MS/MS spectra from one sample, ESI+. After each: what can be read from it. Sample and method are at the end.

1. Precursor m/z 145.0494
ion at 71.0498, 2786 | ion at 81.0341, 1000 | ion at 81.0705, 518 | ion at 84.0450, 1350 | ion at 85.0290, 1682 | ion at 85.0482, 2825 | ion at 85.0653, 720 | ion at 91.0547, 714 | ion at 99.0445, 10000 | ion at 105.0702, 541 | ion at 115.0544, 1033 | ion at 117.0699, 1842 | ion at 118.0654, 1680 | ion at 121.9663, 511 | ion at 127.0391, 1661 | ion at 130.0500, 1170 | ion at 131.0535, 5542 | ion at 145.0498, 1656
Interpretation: The ion is C6H9O4+. Estimated probability 1.00. Elutes at 8.8 min.
Annotated peaks: 145.0498 C6H9O4+ (precursor); 127.0391 C6H7O3+ loss of H2O; 99.0445 C5H7O2+ loss of CH2O2; 85.0290 C4H5O2+ loss of C2H4O2; 81.0341 C5H5O+ loss of CH2O2 + H2O; 71.0498 C4H7O+ loss of C2H2O3

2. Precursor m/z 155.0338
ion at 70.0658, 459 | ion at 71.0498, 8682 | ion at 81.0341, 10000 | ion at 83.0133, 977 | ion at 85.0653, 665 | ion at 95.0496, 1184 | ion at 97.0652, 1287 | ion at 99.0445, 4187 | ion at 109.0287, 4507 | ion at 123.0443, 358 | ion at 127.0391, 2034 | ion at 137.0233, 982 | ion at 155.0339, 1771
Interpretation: patulin, C7H6O4, [M+H]+, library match (level 2). SMILES O=C1C=C2C(=CCOC2O)O1. Compound class: Pyrans. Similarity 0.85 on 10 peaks. Elutes at 8.6 min.
Annotated peaks: 155.0339 C7H7O4+ (precursor); 137.0233 C7H5O3+ loss of H2O; 127.0391 C6H7O3+ loss of CO; 109.0287 C6H5O2+ loss of CH2O2; 99.0445 C5H7O2+ loss of C2O2; 83.0133 C4H3O2+ loss of C3H4O2; 81.0341 C5H5O+ loss of C2H2O3; 71.0498 C4H7O+ loss of C3O3

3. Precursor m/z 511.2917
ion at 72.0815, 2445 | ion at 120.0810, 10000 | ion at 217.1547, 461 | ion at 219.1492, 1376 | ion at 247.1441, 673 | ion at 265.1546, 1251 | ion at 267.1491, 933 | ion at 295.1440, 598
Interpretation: C28H39N4O5+; most likely C28H38N4O5 as [M+H]+. No structure assigned. Class: Polypeptides. Estimated probability 0.99. Elutes at 9.1 min.
Annotated peaks: 295.1440 C18H19N2O2+; 267.1491 C17H19N2O+; 265.1546 C14H21N2O3+; 247.1441 C14H19N2O2+; 219.1492 C13H19N2O+; 217.1547 C10H21N2O3+; 120.0810 C8H10N+; 72.0815 C4H10N+
Structure candidates for C28H38N4O5 [M+H]+, most likely first: CC(C)C(N)C(=O)NC(Cc1ccccc1)C(=O)NC(Cc1ccccc1)C(=O)NC(C(=O)O)C(C)C (in silico) 0.20; Bilaid A, CC(C)C(NC(=O)C(N)Cc1ccccc1)C(=O)NC(C(=O)NC(Cc1ccccc1)C(=O)O)C(C)C 0.05; something else 0.75

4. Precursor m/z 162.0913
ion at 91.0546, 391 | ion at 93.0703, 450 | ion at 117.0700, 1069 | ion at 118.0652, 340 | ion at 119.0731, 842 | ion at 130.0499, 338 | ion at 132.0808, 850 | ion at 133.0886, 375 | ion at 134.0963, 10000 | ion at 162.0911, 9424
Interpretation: C10H12NO+; most likely C10H11NO as [M+H]+. No structure assigned. Estimated probability 0.83. Elutes at 9.1 min.
Annotated peaks: 162.0911 C10H12NO+ (precursor); 134.0963 C9H12N+ loss of CO; 132.0808 C9H10N+ loss of CH2O; 117.0700 C9H9+ loss of CH3NO; 93.0703 C7H9+ loss of C3H3NO

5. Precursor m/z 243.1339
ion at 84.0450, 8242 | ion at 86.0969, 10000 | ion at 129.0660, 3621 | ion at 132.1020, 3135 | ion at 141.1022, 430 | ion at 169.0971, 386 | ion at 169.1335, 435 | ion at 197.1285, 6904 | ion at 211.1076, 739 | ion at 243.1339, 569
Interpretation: C11H19N2O4+; most likely C11H18N2O4 as [M+H]+. No structure assigned. Class: Carboxylic acids and derivatives. Estimated probability 0.83. Elutes at 8.5 min.
Annotated peaks: 243.1339 C11H19N2O4+ (precursor); 211.1076 C10H15N2O3+ loss of CH4O; 197.1285 C10H17N2O2+ loss of CH2O2; 169.1335 C9H17N2O+ loss of C2H2O3; 141.1022 C7H13N2O+; 132.1020 C6H14NO2+; 129.0660 C5H9N2O2+; 86.0969 C5H12N+; 84.0450 C4H6NO+
Structure candidates for C11H18N2O4 [M+H]+, most likely first: 3-(5-butan-2-yl-3,6-dioxopiperazin-2-yl)propanoic acid, CCC(C)C1NC(=O)C(CCC(=O)O)NC1=O 0.04; PyroglutamylIsoleucine, CCC(C)C(NC(=O)C1CCC(=O)N1)C(=O)O 0.04; Pyroglutamylleucine, CC(C)CC(NC(=O)C1CCC(=O)N1)C(=O)O 0.04; something else 0.88

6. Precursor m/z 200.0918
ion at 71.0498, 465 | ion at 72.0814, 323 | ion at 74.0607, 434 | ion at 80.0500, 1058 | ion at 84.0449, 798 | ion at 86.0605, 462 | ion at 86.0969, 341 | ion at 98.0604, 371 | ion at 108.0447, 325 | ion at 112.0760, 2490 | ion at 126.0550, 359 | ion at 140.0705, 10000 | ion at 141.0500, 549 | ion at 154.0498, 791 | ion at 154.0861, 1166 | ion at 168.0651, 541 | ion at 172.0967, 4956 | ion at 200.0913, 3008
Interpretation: The ion is C9H14NO4+. Class: Carboxylic acids and derivatives. Estimated probability 1.00. Elutes at 8.5 min.
Annotated peaks: 200.0913 C9H14NO4+ (precursor); 172.0967 C8H14NO3+ loss of CO; 168.0651 C8H10NO3+ loss of CH4O; 154.0861 C8H12NO2+ loss of CH2O2; 154.0498 C7H8NO3+ loss of C2H6O; 140.0705 C7H10NO2+ loss of C2H4O2; 112.0760 C6H10NO+ loss of C3H4O3; 86.0605 C4H8NO+; 84.0449 C4H6NO+; 80.0500 C5H6N+; 74.0607 C3H8NO+; 71.0498 C4H7O+

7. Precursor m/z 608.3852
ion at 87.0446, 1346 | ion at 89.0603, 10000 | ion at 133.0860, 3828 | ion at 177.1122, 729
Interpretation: [M+NH4]+ of C26H54O14. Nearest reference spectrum HO-PEG13-OH, OCCOCCOCCOCCOCCOCCOCCOCCOCCOCCOCCOCCOCCO; the fit is partial, so an isomer is as likely. Elutes at 8.5 min.
Annotated peaks: 177.1122 C8H17O4+; 133.0860 C6H13O3+; 89.0603 C4H9O2+; 87.0446 C4H7O2+

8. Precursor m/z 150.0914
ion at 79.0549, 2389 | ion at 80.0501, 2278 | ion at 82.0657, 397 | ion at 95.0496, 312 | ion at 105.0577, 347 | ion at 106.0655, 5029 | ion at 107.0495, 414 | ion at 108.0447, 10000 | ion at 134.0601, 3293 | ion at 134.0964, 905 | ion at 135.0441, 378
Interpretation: The ion is C9H12NO+. Estimated probability 1.00. Elutes at 9.3 min.
Annotated peaks: 134.0601 C8H8NO+ loss of CH4; 108.0447 C6H6NO+ loss of C3H6; 107.0495 C7H7O+ loss of C2H5N; 106.0655 C7H8N+ loss of C2H4O; 80.0501 C5H6N+ loss of C4H6O; 79.0549 C6H7+ loss of C3H5NO
Structure candidates for C9H13NO2 [M+H-H2O]+, most likely first: Deoxyepinephrine, CNCCc1ccc(O)c(O)c1 0.12; something else 0.88

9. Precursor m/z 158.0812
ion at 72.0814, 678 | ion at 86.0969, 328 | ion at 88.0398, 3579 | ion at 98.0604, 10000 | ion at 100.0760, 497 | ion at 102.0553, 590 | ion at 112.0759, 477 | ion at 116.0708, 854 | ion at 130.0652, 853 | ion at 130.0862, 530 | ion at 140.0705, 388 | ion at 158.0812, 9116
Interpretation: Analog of N-acetyl-dl-glutamic acid (CC(=O)NC(CCC(=O)O)C(=O)O); mass difference -31.9898, -O2. That gives C7H11NO3 ([M+H]+). The link is tentative. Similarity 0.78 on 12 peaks. Elutes at 9.5 min.
Annotated peaks: 158.0812 C7H12NO3+ (precursor); 140.0705 C7H10NO2+ loss of H2O; 130.0862 C6H12NO2+ loss of CO; 116.0708 C5H10NO2+ loss of C2H2O; 112.0759 C6H10NO+ loss of CH2O2; 102.0553 C4H8NO2+ loss of C3H4O; 98.0604 C5H8NO+ loss of C2H4O2; 88.0398 C3H6NO2+ loss of C4H6O; 86.0969 C5H12N+ loss of C2O3; 72.0814 C4H10N+ loss of C3H2O3

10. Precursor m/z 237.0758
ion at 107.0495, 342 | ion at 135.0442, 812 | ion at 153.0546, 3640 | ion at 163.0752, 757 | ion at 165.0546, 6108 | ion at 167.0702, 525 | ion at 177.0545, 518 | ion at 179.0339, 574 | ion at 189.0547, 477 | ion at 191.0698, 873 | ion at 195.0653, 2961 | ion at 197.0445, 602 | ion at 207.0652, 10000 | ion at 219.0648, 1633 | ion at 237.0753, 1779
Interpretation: C12H13O5+; most likely C12H12O5 as [M+H]+. No structure assigned. Estimated probability 0.85. Elutes at 8.4 min.
Annotated peaks: 237.0753 C12H13O5+ (precursor); 219.0648 C12H11O4+ loss of H2O; 207.0652 C11H11O4+ loss of CH2O; 197.0445 C9H9O5+ loss of C3H4; 195.0653 C10H11O4+ loss of C2H2O; 191.0698 C11H11O3+ loss of CH2O2; 189.0547 C11H9O3+ loss of CH4O2; 179.0339 C9H7O4+ loss of C3H6O; 177.0545 C10H9O3+ loss of C2H4O2; 167.0702 C9H11O3+ loss of C3H2O2; 165.0546 C9H9O3+ loss of C3H4O2; 163.0752 C10H11O2+ loss of C2H2O3; 153.0546 C8H9O3+ loss of C4H4O2; 135.0442 C8H7O2+

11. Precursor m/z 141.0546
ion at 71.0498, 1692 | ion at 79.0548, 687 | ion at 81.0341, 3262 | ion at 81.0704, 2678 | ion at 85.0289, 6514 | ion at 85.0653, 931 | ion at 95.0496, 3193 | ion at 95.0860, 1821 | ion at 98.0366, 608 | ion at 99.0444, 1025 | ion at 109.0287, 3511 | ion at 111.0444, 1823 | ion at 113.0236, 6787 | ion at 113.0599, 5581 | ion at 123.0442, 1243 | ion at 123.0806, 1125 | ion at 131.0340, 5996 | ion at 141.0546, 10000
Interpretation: The ion is C7H9O3+. Estimated probability 0.99. Elutes at 9.3 min.
Annotated peaks: 141.0546 C7H9O3+ (precursor); 123.0442 C7H7O2+ loss of H2O; 113.0599 C6H9O2+ loss of CO; 113.0236 C5H5O3+ loss of C2H4; 111.0444 C6H7O2+ loss of CH2O; 109.0287 C6H5O2+ loss of CH4O; 99.0444 C5H7O2+ loss of C2H2O; 95.0496 C6H7O+ loss of CH2O2; 85.0653 C5H9O+ loss of C2O2; 85.0289 C4H5O2+ loss of C3H4O; 81.0341 C5H5O+ loss of C2H4O2; 79.0548 C6H7+ loss of CH2O3; 71.0498 C4H7O+ loss of C3H2O2

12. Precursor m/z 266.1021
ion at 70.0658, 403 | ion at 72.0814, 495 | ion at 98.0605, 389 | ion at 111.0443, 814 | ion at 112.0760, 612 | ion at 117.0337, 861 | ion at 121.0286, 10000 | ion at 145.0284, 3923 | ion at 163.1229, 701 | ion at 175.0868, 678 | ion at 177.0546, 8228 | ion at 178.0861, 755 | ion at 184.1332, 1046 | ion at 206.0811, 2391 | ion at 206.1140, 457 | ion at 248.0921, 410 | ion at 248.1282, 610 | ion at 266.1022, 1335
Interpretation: C13H16NO5+; most likely C13H15NO5 as [M+H]+. No structure assigned. Estimated probability 0.92. Elutes at 8.7 min.
Annotated peaks: 266.1022 C13H16NO5+ (precursor); 248.0921 C13H14NO4+ loss of H2O; 206.0811 C11H12NO3+ loss of C2H4O2; 178.0861 C10H12NO2+ loss of C3H4O3; 177.0546 C10H9O3+ loss of C3H7NO2; 145.0284 C9H5O2+; 121.0286 C7H5O2+; 117.0337 C8H5O+; 112.0760 C6H10NO+; 111.0443 C6H7O2+; 72.0814 C4H10N+; 70.0658 C4H8N+

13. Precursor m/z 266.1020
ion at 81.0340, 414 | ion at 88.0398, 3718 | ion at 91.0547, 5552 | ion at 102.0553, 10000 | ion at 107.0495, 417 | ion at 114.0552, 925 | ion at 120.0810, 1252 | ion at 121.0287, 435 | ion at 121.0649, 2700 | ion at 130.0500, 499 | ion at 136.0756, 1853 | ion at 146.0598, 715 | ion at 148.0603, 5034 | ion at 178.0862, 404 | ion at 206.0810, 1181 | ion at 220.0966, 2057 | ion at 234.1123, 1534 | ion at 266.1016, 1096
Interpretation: C13H16NO5+; most likely C13H15NO5 as [M+H]+. No structure assigned. Class: Carboxylic acids and derivatives. Estimated probability 0.94. Elutes at 9.1 min.
Annotated peaks: 266.1016 C13H16NO5+ (precursor); 220.0966 C12H14NO3+ loss of CH2O2; 206.0810 C11H12NO3+ loss of C2H4O2; 178.0862 C10H12NO2+ loss of C3H4O3; 148.0603 C5H10NO4+; 146.0598 C9H8NO+; 136.0756 C8H10NO+; 130.0500 C5H8NO3+; 121.0649 C8H9O+; 121.0287 C7H5O2+; 120.0810 C8H10N+; 114.0552 C5H8NO2+; 107.0495 C7H7O+; 102.0553 C4H8NO2+; 91.0547 C7H7+; 88.0398 C3H6NO2+; 81.0340 C5H5O+

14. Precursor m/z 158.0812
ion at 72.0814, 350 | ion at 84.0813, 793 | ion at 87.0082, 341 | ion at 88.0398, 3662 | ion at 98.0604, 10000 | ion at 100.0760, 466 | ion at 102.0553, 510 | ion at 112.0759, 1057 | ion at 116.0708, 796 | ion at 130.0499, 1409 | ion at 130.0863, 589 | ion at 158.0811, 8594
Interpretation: The ion is C7H12NO3+. Estimated probability 1.00. Elutes at 8.3 min.
Annotated peaks: 158.0811 C7H12NO3+ (precursor); 130.0863 C6H12NO2+ loss of CO; 130.0499 C5H8NO3+ loss of C2H4; 116.0708 C5H10NO2+ loss of C2H2O; 112.0759 C6H10NO+ loss of CH2O2; 102.0553 C4H8NO2+ loss of C3H4O; 100.0760 C5H10NO+ loss of C2H2O2; 98.0604 C5H8NO+ loss of C2H4O2; 88.0398 C3H6NO2+ loss of C4H6O; 84.0813 C5H10N+ loss of C2H2O3
Structure candidates for C7H13NO4 [M+H-H2O]+, most likely first: CC(CC(=O)O)NC(C)C(=O)O 0.13; something else 0.87

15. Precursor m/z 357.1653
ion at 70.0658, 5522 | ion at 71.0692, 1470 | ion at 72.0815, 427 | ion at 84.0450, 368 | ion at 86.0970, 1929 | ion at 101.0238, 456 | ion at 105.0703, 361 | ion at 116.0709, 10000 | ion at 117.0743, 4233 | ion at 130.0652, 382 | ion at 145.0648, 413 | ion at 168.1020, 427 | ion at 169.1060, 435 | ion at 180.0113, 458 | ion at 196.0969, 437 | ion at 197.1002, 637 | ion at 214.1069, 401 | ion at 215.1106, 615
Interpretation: C16H25N2O7+; most likely C16H24N2O7 as [M+H]+. No structure assigned. Class: Carboxylic acids and derivatives. Estimated probability 0.95. Elutes at 9.3 min.
Annotated peaks: 214.1069 C10H16NO4+; 196.0969 C10H14NO3+; 168.1020 C9H14NO2+; 145.0648 C10H9O+; 116.0709 C5H10NO2+; 101.0238 C4H5O3+; 86.0970 C5H12N+; 72.0815 C4H10N+; 70.0658 C4H8N+

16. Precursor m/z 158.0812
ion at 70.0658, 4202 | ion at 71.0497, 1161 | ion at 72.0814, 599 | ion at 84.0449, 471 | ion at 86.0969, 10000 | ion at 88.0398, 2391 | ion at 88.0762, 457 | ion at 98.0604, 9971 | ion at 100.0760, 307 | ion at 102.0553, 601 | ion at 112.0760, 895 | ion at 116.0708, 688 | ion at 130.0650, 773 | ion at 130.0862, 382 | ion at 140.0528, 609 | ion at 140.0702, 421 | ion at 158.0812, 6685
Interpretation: The ion is C7H12NO3+. Estimated probability 1.00. Elutes at 9.1 min.
Annotated peaks: 158.0812 C7H12NO3+ (precursor); 140.0702 C7H10NO2+ loss of H2O; 116.0708 C5H10NO2+ loss of C2H2O; 112.0760 C6H10NO+ loss of CH2O2; 102.0553 C4H8NO2+ loss of C3H4O; 98.0604 C5H8NO+ loss of C2H4O2; 88.0762 C4H10NO+ loss of C3H2O2; 88.0398 C3H6NO2+ loss of C4H6O; 86.0969 C5H12N+ loss of C2O3; 84.0449 C4H6NO+ loss of C3H6O2; 72.0814 C4H10N+ loss of C3H2O3; 71.0497 C4H7O+ loss of C3H5NO2; 70.0658 C4H8N+ loss of C3H4O3

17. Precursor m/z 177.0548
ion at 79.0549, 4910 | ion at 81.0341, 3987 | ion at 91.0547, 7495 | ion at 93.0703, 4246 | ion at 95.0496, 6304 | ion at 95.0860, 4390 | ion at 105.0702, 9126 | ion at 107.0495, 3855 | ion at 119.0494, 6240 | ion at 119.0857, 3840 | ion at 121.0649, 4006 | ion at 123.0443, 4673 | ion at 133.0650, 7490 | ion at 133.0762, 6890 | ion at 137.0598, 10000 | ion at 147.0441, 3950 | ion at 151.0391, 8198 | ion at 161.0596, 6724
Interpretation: The ion is C10H9O3+. Estimated probability 1.00. Elutes at 8.7 min.
Annotated peaks: 151.0391 C8H7O3+ loss of C2H2; 147.0441 C9H7O2+ loss of CH2O; 133.0650 C9H9O+ loss of CO2; 123.0443 C7H7O2+ loss of C3H2O; 121.0649 C8H9O+ loss of C2O2; 119.0494 C8H7O+ loss of C2H2O2; 107.0495 C7H7O+ loss of C3H2O2; 105.0702 C8H9+ loss of C2O3; 95.0496 C6H7O+ loss of C4H2O2; 93.0703 C7H9+ loss of C3O3; 91.0547 C7H7+ loss of C3H2O3; 81.0341 C5H5O+ loss of C5H4O2; 79.0549 C6H7+ loss of C4H2O3
Structure candidates for C10H10O4 [M+H-H2O]+, most likely first: Piperonyl acetate, CC(=O)OCc1ccc2c(c1)OCO2 0.12; something else 0.88

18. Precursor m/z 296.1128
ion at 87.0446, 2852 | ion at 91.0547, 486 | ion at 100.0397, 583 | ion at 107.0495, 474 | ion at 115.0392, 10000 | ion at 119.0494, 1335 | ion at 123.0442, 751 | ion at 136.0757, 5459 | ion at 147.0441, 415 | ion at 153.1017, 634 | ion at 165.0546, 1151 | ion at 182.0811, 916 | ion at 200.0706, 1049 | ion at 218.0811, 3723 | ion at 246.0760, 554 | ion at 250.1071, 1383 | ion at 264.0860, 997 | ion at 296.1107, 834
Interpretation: C14H18NO6+; most likely C14H17NO6 as [M+H]+. No structure assigned. Class: Carboxylic acids and derivatives. Estimated probability 0.99. Elutes at 8.8 min.
Annotated peaks: 296.1107 C14H18NO6+ (precursor); 250.1071 C13H16NO4+ loss of CH2O2; 246.0760 C13H12NO4+ loss of CH6O2; 218.0811 C12H12NO3+ loss of C2H6O3; 200.0706 C12H10NO2+ loss of C2H8O4; 182.0811 C9H12NO3+; 165.0546 C9H9O3+; 147.0441 C9H7O2+; 136.0757 C8H10NO+; 123.0442 C7H7O2+; 119.0494 C8H7O+; 115.0392 C5H7O3+; 107.0495 C7H7O+; 100.0397 C4H6NO2+; 91.0547 C7H7+; 87.0446 C4H7O2+

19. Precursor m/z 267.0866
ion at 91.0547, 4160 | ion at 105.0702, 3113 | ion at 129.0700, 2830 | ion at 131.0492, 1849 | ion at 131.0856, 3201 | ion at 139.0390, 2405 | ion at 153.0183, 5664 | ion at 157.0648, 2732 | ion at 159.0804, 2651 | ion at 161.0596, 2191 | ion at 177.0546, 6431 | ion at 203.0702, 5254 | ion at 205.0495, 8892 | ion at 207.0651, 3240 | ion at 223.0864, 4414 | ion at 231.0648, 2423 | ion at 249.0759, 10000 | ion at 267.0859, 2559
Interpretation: The ion is C13H15O6+. Estimated probability 0.99. Elutes at 8.2 min.
Annotated peaks: 267.0859 C13H15O6+ (precursor); 249.0759 C13H13O5+ loss of H2O; 231.0648 C13H11O4+ loss of 2 H2O; 207.0651 C11H11O4+ loss of C2H4O2; 205.0495 C11H9O4+ loss of C2H6O2; 203.0702 C12H11O3+ loss of CH2O2 + H2O; 177.0546 C10H9O3+ loss of C3H6O3; 161.0596 C10H9O2+; 159.0804 C11H11O+; 157.0648 C11H9O+; 153.0183 C7H5O4+; 139.0390 C7H7O3+; 131.0856 C10H11+; 131.0492 C9H7O+; 129.0700 C10H9+; 105.0702 C8H9+; 91.0547 C7H7+

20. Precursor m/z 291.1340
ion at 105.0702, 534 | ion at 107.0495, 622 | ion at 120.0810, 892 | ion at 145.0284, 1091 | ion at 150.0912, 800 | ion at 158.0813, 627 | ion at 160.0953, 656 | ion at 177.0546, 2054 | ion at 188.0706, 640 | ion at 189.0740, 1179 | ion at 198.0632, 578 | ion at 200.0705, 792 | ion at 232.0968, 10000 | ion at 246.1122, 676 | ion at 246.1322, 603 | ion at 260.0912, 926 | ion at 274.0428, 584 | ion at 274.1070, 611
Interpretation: C15H19N2O4+; most likely C15H18N2O4 as [M+H]+. No structure assigned. Estimated probability 0.76. Elutes at 9.2 min.
Annotated peaks: 274.1070 C15H16NO4+ loss of NH3; 246.1122 C14H16NO3+ loss of CH3NO; 232.0968 C13H14NO3+ loss of C2H5NO; 200.0705 C12H10NO2+ loss of C3H9NO2; 188.0706 C11H10NO2+; 177.0546 C10H9O3+; 158.0813 C7H12NO3+; 150.0912 C9H12NO+; 145.0284 C9H5O2+; 120.0810 C8H10N+; 107.0495 C7H7O+; 105.0702 C8H9+

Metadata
Species named by the depositors: Streptomyces
Acquired on: Q Exactive
Study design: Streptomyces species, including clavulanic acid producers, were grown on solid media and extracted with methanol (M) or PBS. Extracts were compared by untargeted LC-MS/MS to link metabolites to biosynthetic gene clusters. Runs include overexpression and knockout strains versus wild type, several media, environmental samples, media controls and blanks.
This injection: genotype: wild type; extract: methanol
Title: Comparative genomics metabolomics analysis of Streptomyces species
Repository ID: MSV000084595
